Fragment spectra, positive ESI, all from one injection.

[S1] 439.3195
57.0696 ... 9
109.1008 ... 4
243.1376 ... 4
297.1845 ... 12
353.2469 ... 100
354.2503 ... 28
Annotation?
Main product ions: 353.2469 C24H33O2+, 297.1845 C20H25O2+. Composition C29H43O3+; not identified further. Confidence 0.97. RT = 1266 s

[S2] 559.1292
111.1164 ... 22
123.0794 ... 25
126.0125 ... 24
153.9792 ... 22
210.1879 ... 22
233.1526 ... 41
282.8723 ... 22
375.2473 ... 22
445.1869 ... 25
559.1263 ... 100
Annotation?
Unknown. RT = 1268 s

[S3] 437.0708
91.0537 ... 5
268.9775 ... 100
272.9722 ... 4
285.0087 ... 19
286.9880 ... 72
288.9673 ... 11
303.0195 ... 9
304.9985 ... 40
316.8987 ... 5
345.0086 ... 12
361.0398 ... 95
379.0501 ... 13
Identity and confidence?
No annotation. RT = 1277 s

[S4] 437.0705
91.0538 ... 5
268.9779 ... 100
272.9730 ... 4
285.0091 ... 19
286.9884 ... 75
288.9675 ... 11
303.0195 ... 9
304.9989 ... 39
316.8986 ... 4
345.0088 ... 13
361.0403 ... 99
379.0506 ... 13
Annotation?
Unknown. RT = 1277 s

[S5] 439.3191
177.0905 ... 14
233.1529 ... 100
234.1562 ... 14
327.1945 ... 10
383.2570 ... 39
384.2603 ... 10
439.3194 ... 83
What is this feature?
Fragments: 383.2570 C25H35O3+, 233.1529 C15H21O2+, 177.0905 C11H13O2+. Ion C29H43O3+, likely [M+H]+ of C29H42O3; structure open. Confidence 0.99. RT = 1280 s.
Chance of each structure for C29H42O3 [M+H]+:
bis(3,5-ditert-butyl-4-hydroxyphenyl)methanone, CC(C)(C)c1cc(C(=O)c2cc(C(C)(C)C)c(O)c(C(C)(C)C)c2)cc(C(C)(C)C)c1O, p=0.30
(2,4-ditert-butylphenyl) 3,5-ditert-butyl-4-hydroxybenzoate, CC(C)(C)c1ccc(OC(=O)c2cc(C(C)(C)C)c(O)c(C(C)(C)C)c2)c(C(C)(C)C)c1, p=0.22
bis(2,6-ditert-butyl-4-hydroxyphenyl)methanone, CC(C)(C)c1cc(O)cc(C(C)(C)C)c1C(=O)c1c(C(C)(C)C)cc(O)cc1C(C)(C)C, p=0.07
bis(2,5-ditert-butyl-4-hydroxyphenyl)methanone, CC(C)(C)c1cc(C(=O)c2cc(C(C)(C)C)c(O)cc2C(C)(C)C)c(C(C)(C)C)cc1O, p=0.04
bis(2,3-ditert-butyl-4-hydroxyphenyl)methanone, CC(C)(C)c1c(O)ccc(C(=O)c2ccc(O)c(C(C)(C)C)c2C(C)(C)C)c1C(C)(C)C, p=0.04
not listed, p=0.33

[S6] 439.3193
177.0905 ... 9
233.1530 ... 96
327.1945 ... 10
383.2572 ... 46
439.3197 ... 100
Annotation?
Assigned ions: 383.2572 C25H35O3+, 233.1530 C15H21O2+. Composition C29H43O3+; not identified further. Confidence 1.00. RT = 1282 s

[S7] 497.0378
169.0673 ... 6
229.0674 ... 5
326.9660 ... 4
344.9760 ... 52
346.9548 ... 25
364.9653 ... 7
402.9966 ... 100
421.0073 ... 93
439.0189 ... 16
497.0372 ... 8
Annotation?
Unassigned. RT = 1288 s

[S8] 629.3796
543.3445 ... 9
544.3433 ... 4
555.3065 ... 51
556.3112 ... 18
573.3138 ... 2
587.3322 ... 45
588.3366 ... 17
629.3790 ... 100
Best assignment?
No confident match or formula. RT = 1292 s

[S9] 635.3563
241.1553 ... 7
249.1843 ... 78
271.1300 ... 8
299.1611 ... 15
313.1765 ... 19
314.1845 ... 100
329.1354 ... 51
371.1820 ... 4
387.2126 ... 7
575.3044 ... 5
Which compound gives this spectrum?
Not annotated. RT = 1295 s

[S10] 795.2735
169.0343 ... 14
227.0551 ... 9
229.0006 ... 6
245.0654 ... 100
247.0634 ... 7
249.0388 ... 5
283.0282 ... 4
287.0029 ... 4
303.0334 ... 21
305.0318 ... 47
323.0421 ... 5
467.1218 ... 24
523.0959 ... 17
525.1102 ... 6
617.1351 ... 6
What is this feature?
Not annotated. RT = 1297 s

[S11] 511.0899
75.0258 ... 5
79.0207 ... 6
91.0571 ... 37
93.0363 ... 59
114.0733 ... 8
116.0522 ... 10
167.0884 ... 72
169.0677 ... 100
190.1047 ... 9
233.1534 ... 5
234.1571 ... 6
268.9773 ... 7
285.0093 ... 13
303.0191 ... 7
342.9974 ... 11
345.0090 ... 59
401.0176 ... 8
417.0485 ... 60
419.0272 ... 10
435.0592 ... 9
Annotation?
Unassigned. RT = 1300 s

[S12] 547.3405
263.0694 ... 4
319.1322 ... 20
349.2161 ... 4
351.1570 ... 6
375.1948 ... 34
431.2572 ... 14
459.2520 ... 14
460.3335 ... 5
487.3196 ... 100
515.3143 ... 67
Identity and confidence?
Assigned ions: 515.3143 C34H43O4+, 487.3196 C33H43O3+, 459.2520 C30H35O4+, 431.2572 C29H35O3+, 375.1948 C25H27O3+, 319.1322 C21H19O3+. Ion formula probably C35H47O5+. Confidence 0.78. RT = 1301 s

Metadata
Instrument: Q Exactive
Run type: blank
Title: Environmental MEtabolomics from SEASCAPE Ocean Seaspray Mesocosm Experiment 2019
